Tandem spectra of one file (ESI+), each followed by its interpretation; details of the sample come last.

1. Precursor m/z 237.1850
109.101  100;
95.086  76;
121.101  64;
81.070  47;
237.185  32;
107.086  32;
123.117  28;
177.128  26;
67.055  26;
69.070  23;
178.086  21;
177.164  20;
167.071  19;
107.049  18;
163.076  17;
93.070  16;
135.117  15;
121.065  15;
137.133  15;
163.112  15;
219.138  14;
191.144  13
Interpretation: Ion C15H25O2+, likely [M+H]+ of C15H24O2; structure open. (p = 0.71). RT = 242 s.
Assigned peaks: 67.055 C5H7+; 69.070 C5H9+; 81.070 C6H9+; 93.070 C7H9+; 95.086 C7H11+; 107.049 C7H7O+; 107.086 C8H11+; 109.101 C8H13+; 121.065 C8H9O+; 121.101 C9H13+; 123.117 C9H15+; 135.117 C10H15+; 137.133 C10H17+; 163.112 C11H15O+ (loss of C4H10O); 177.128 C12H17O+ (loss of C3H8O); 177.164 C13H21+ (loss of C2H4O2); 191.144 C13H19O+ (loss of C2H6O); 237.185 precursor
Candidates for C15H24O2 [M+H]+, with the chance of each: 0.09 farnesoic acid, CC(C)=CCCC(C)=CCCC(C)=CC(=O)O; 0.05 Sanghuanglin, C=C1CCCC(C)(C)C1CCC(C)=CC(=O)O; 0.86 other

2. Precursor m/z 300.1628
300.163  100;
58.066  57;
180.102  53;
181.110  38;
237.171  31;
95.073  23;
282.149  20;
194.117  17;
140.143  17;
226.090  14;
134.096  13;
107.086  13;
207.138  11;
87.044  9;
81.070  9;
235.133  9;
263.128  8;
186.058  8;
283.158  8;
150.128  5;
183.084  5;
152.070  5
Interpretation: C15H26NO3S+ fits the precursor and fragments; [M+H]+ of C15H25NO3S. Structure not assigned. RT = 244 s.
Assigned peaks: 58.066 C3H8N+; 81.070 C6H9+; 87.044 C4H7O2+; 107.086 C8H11+; 134.096 C9H12N+; 140.143 C9H18N+; 150.128 C10H16N+; 152.070 C8H10NO2+; 180.102 C10H14NO2+; 181.110 C10H15NO2+•; 183.084 C10H15OS+; 186.058 C8H12NO2S+; 194.117 C11H16NO2+; 207.138 C13H19O2+ (loss of C2H7NOS); 226.090 C11H16NO2S+ (loss of C4H10O); 235.133 C14H19O3+ (loss of CH7NS); 237.171 C14H23NO2+•; 300.163 precursor

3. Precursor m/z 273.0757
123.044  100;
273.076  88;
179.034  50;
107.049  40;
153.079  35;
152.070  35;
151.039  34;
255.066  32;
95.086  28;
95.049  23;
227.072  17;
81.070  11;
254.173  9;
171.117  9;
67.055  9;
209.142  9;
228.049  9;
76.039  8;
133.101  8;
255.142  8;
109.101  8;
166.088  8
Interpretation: Composition C15H13O5+; not identified further. (p = 1.00). RT = 240 s.
Assigned peaks: 67.055 C5H7+; 95.049 C6H7O+; 107.049 C7H7O+; 123.044 C7H7O2+; 151.039 C8H7O3+; 179.034 C9H7O4+ (loss of C6H6O); 255.066 C15H11O4+ (loss of H2O); 273.076 precursor
Candidates for C15H12O5 [M+H]+, with the chance of each: 0.25 BIDD:ER0071, O=C1c2c(O)cc(O)cc2OCC1c1ccc(O)cc1; 0.14 6-Hydroxydihydrodaidzein, O=C1c2cc(O)c(O)cc2OCC1c1ccc(O)cc1; 0.03 O=C1c2cc(O)cc(O)c2OCC1c1ccc(O)cc1 (in silico); 0.58 other

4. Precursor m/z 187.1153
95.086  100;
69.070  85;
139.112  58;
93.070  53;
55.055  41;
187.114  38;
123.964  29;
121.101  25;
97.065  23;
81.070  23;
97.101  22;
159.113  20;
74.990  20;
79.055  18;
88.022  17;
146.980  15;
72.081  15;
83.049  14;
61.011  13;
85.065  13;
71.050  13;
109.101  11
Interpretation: Composition C10H19OS+; not identified further. (p = 1.00). RT = 240 s.
Assigned peaks: 55.055 C4H7+; 61.011 C2H5S+; 69.070 C5H9+; 71.050 C4H7O+; 74.990 C2H3OS+; 79.055 C6H7+; 81.070 C6H9+; 83.049 C5H7O+; 85.065 C5H9O+; 93.070 C7H9+ (loss of C3H10OS); 95.086 C7H11+ (loss of C3H8OS); 97.065 C6H9O+ (loss of C4H10S); 97.101 C7H13+ (loss of C3H6OS); 109.101 C8H13+ (loss of C2H6OS); 121.101 C9H13+ (loss of CH6OS); 139.112 C9H15O+ (loss of CH4S); 187.114 precursor
Candidates, with the chance of each: 0.12 9-methylsulfanylnonanoic acid, CSCCCCCCCCC(=O)O as [M+H-H2O]+; 0.05 CSCCCCCCC=CC=O as [M+H]+ (in silico); 0.05 1-methylsulfanylnon-8-en-2-one, C=CCCCCCC(=O)CSC as [M+H]+; 0.78 other

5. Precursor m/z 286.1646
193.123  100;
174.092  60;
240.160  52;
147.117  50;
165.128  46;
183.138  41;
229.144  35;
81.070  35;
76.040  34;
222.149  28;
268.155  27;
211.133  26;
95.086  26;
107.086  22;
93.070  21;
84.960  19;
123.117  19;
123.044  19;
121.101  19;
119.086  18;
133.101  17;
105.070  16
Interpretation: Ion C14H24NO5+, likely [M+H]+ of C14H23NO5; structure open. Class: Carboxylic acids and derivatives. (p = 0.94). RT = 239 s.
Assigned peaks: 76.040 C2H6NO2+; 81.070 C6H9+; 93.070 C7H9+; 95.086 C7H11+; 105.070 C8H9+; 107.086 C8H11+; 119.086 C9H11+; 121.101 C9H13+; 123.044 C7H7O2+; 123.117 C9H15+; 133.101 C10H13+; 147.117 C11H15+; 165.128 C11H17O+; 174.092 C11H12NO+; 183.138 C11H19O2+; 193.123 C12H17O2+ (loss of C2H7NO3); 211.133 C12H19O3+ (loss of C2H5NO2); 222.149 C13H20NO2+ (loss of CH2O2 + H2O); 229.144 C12H21O4+ (loss of C2H3NO); 240.160 C13H22NO3+ (loss of CH2O2); 268.155 C14H22NO4+ (loss of H2O)

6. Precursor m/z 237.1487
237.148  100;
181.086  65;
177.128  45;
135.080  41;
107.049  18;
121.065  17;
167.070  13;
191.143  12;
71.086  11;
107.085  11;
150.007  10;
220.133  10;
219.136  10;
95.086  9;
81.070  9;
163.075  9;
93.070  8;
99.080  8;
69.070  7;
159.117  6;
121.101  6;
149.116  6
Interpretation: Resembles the [M+H-H2O]+ spectrum of Dihydrojasmonic Acid (CCCCCC1C(=O)CCC1CC(=O)O, m/z 195.1380); the precursor differs by +C2H2O. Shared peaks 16, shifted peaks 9. That gives C14H21O3+. The scaffold is a hypothesis. RT = 239 s.
Assigned peaks: 69.070 C5H9+; 71.086 C5H11+; 81.070 C6H9+; 93.070 C7H9+; 95.086 C7H11+; 99.080 C6H11O+; 107.049 C7H7O+; 107.085 C8H11+; 121.065 C8H9O+; 121.101 C9H13+; 135.080 C9H11O+; 159.117 C12H15+ (loss of C2H6O3); 163.075 C10H11O2+ (loss of C4H10O); 167.070 C9H11O3+ (loss of C5H10); 177.128 C12H17O+ (loss of C2H4O2); 181.086 C10H13O3+ (loss of C4H8); 191.143 C13H19O+ (loss of CH2O2); 237.148 precursor

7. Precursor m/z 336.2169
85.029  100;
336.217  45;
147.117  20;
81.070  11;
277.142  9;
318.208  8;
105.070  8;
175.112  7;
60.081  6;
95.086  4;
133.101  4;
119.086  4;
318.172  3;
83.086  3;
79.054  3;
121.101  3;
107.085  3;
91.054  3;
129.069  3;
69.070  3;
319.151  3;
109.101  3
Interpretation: Composition C19H30NO4+; not identified further. Class: Fatty Acyls. (p = 1.00). RT = 241 s.
Assigned peaks: 60.081 C3H10N+; 81.070 C6H9+; 85.029 C4H5O2+; 105.070 C8H9+; 147.117 C11H15+; 175.112 C12H15O+; 318.208 C19H28NO3+ (loss of H2O); 336.217 precursor

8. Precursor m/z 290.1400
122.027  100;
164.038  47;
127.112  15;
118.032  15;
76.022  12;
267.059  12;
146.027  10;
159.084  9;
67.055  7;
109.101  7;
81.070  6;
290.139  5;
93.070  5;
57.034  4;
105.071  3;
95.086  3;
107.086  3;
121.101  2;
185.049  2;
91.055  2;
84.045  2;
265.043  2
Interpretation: Ion C13H24NO4S+, likely [M+H]+ of C13H23NO4S; structure open. Class: Carboxylic acids and derivatives. (p = 0.90). RT = 245 s.
Assigned peaks: 57.034 C3H5O+; 67.055 C5H7+; 76.022 C2H6NS+; 81.070 C6H9+; 93.070 C7H9+; 109.101 C8H13+; 118.032 C4H8NOS+; 122.027 C3H8NO2S+; 127.112 C8H15O+; 146.027 C5H8NO2S+; 159.084 C8H15OS+; 164.038 C5H10NO3S+; 290.139 precursor

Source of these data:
Organism: Mus musculus
Mass spectrometer: Q Exactive
Strain: C57BL/6N
Material: serum
Extract: methanol-water (4:1)
Method: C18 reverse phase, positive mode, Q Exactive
Treatment: sleep deprivation
Project: ONR Primary - plasma
